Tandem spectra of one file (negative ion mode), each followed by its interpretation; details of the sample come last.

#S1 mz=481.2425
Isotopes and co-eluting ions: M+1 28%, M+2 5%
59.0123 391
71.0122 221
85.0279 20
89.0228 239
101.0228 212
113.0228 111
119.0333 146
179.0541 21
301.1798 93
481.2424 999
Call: C25H37O9-; most likely C25H38O9 as [M-H]-. No structure assigned. Estimated probability 0.94. Retention 355 s. Collision energy 30.
Peak assignments: 59.0123 C2H3O2-; 71.0122 C3H3O2-; 85.0279 C4H5O2-; 89.0228 C3H5O3-; 101.0228 C4H5O3-; 113.0228 C5H5O3-; 119.0333 C4H7O4-; 179.0541 C6H11O6-; 301.1798 C19H25O3-; 481.2424 C25H37O9- (precursor)
Ranked candidates for C25H38O9 [M-H]-: 2-Glucopyranosylatractyligenin, C=C1C2CCC3C4(C)CC(OC5OC(CO)C(O)C(O)C5O)CC(C(=O)O)C4CCC3(C2)C1O, p=0.17; Fraxinuacidoside, CC1=CC(C2=C(C)CCC(OC3OC(CO)C(O)C(O)C3O)C2(C)C)C(C=C(C)C(=O)O)OC1, p=0.11; not listed, p=0.72

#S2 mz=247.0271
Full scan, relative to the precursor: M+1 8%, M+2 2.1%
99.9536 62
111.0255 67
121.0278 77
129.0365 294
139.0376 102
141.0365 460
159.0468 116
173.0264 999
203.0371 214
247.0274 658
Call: C9H11O6S- fits the precursor and fragments; [M-H]- of C9H12O6S. Structure not assigned. Retention 352 s. Collision energy 30.
Peak assignments: 111.0255 C6H7S-; 121.0278 C7H5O2-; 129.0365 C6H9OS-; 139.0376 C7H7O3-; 141.0365 C7H9OS-; 159.0468 C7H11O2S- loss of C2O4; 173.0264 C7H9O3S- loss of C2H2O3; 203.0371 C8H11O4S- loss of CO2; 247.0274 C9H11O6S- (precursor)

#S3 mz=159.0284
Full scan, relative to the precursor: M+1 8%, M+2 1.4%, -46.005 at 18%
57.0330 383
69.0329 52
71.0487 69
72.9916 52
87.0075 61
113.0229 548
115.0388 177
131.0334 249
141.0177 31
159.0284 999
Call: The ion is C6H7O5-. Estimated probability 1.00. Retention 369 s. Collision energy 30.
Peak assignments: 57.0330 C3H5O-; 69.0329 C4H5O- loss of C2H2O4; 71.0487 C4H7O- loss of C2O4; 72.9916 C2HO3- loss of C4H6O2; 87.0075 C3H3O3- loss of C3H4O2; 113.0229 C5H5O3- loss of CH2O2; 115.0388 C5H7O3- loss of CO2; 131.0334 C5H7O4- loss of CO; 141.0177 C6H5O4- loss of H2O; 159.0284 C6H7O5- (precursor)

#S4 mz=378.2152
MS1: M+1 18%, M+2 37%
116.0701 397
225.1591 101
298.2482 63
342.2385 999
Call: C17H33ClN3O4-; most likely C17H33N3O4 as [M+Cl]-. No structure assigned. Estimated probability 0.96. Retention 355 s. Collision energy 30.
Peak assignments: 116.0701 C5H10NO2-; 225.1591 C12H21N2O2-; 298.2482 C16H32N3O2- loss of CHClO2; 342.2385 C17H32N3O4- loss of HCl

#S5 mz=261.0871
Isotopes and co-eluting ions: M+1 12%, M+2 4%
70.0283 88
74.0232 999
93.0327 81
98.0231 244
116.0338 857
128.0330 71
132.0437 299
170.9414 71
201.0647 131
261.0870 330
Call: The ion is C13H13N2O4-. Estimated probability 1.00. Retention 382 s. Collision energy 30.
Peak assignments: 70.0283 C3H4NO-; 74.0232 C2H4NO2-; 93.0327 C6H5O-; 98.0231 C4H4NO2-; 116.0338 C4H6NO3-; 132.0437 C8H6NO-; 201.0647 C11H9N2O2- loss of C2H4O2; 261.0870 C13H13N2O4- (precursor)

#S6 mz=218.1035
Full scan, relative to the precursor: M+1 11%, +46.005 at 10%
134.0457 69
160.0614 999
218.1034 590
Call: C10H12N5O-; most likely C10H13N5O as [M-H]-. No structure assigned. Estimated probability 0.97. Retention 364 s. Collision energy 30.
Peak assignments: 134.0457 C5H4N5- loss of C5H8O; 160.0614 C7H6N5- loss of C3H6O; 218.1034 C10H12N5O- (precursor)

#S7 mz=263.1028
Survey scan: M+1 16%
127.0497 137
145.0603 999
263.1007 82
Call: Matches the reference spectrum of Phenylacetylglutamine. Formula C13H16N2O4, ion [M-H]-, structure c1ccccc1CC(=O)NC(CCC(N)=O)C(=O)O. (Organic acids and derivatives / Carboxylic acids and derivatives). Retention 361 s. Collision energy 30.
Peak assignments: 127.0497 C5H7N2O2-; 145.0603 C5H9N2O3- (*NC(CCC(N)=O)C(=O)O); 263.1007 C13H15N2O4- (precursor)

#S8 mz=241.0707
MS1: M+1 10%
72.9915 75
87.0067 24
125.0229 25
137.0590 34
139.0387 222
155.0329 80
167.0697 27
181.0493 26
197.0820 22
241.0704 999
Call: The ion is C11H13O6-. Estimated probability 0.98. Retention 372 s. Collision energy 30.
Peak assignments: 72.9915 C2HO3-; 125.0229 C6H5O3-; 137.0590 C8H9O2-; 139.0387 C7H7O3-; 155.0329 C7H7O4- loss of C4H6O2; 167.0697 C9H11O3- loss of C2H2O3; 181.0493 C9H9O4- loss of C2H4O2; 241.0704 C11H13O6- (precursor)

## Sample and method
Species: Homo sapiens
MS platform: Thermo Q Exactive Plus Orbitrap
Study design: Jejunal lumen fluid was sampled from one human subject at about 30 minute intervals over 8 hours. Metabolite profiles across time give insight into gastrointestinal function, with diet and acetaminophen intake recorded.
Time: time point 14
Material: jejunum lumen supernatant
Method: HILIC, negative mode
This injection: factor: Time point 14
Dataset: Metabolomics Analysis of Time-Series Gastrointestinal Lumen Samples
